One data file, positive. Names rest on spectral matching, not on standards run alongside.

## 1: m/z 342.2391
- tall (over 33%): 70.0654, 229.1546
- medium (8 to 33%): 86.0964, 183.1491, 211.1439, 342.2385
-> Marker ions: 70.0654 pyrrolinium (proline/pyrrolidine immonium). Neutral formula C17H31N3O4 ([M+H]+); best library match diprotin A, SMILES CCC(C)C(N)C(=O)N1CCCC1C(=O)NC(C(=O)O)C(C)CC. No standard was run, so an isomer is possible. tR 2.8 min.

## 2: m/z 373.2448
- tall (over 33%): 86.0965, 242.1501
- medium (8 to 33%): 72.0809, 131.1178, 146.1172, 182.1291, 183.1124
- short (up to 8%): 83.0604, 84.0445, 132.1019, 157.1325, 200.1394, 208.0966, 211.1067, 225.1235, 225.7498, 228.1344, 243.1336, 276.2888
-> Main product ions: 242.1501 C11H20N3O3+, 183.1124 C9H15N2O2+, 182.1291 C9H16N3O+, 146.1172 C7H16NO2+, 131.1178 C6H15N2O+, 86.0965 C5H12N+. C17H33N4O5+; most likely C17H32N4O5 as [M+H]+. No structure assigned. (p = 0.97). tR 2.8 min.

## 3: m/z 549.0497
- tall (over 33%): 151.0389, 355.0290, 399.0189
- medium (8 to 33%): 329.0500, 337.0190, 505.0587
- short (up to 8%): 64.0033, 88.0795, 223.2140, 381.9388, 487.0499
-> No confident match or formula. tR 2.7 min.

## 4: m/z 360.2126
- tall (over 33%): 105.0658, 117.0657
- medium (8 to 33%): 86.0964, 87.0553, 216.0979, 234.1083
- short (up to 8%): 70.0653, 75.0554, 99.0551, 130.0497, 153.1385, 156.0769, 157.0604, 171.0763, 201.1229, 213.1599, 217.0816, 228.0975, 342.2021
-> Fragments: 117.0657 C4H9N2O2+, 105.0658 C3H9N2O2+. C16H30N3O6+; most likely C16H29N3O6 as [M+H]+. No structure assigned. (p = 0.98). tR 2.8 min.

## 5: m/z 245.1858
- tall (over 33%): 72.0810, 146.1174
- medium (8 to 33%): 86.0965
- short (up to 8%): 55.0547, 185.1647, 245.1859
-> Main product ions: 146.1174 C7H16NO2+, 86.0965 C5H12N+, 72.0810 C4H10N+. C12H25N2O3+; most likely C12H24N2O3 as [M+H]+. No structure assigned. (p = 1.00). tR 2.7 min.

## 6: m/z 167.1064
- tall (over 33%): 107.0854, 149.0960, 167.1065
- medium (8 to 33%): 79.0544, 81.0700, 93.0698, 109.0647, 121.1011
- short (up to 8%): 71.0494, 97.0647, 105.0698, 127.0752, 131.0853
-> Composition C10H15O2+; not identified further. (p = 1.00). tR 2.7 min.

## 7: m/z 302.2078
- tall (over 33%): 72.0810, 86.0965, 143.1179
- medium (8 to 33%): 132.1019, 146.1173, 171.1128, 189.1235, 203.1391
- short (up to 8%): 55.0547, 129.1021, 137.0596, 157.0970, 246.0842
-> C14H28N3O4+; most likely C14H27N3O4 as [M+H]+. No structure assigned. (p = 0.98). tR 2.8 min.

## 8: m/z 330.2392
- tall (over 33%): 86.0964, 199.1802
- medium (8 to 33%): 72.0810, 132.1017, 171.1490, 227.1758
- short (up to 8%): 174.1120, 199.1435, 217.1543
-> Main product ions: 199.1802 C11H23N2O+, 86.0964 C5H12N+, 72.0810 C4H10N+. C16H32N3O4+; most likely C16H31N3O4 as [M+H]+. No structure assigned. (p = 0.98). tR 2.8 min.

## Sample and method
Source given for the study: environmental samples
Mass spectrometer: Q Exactive
Sample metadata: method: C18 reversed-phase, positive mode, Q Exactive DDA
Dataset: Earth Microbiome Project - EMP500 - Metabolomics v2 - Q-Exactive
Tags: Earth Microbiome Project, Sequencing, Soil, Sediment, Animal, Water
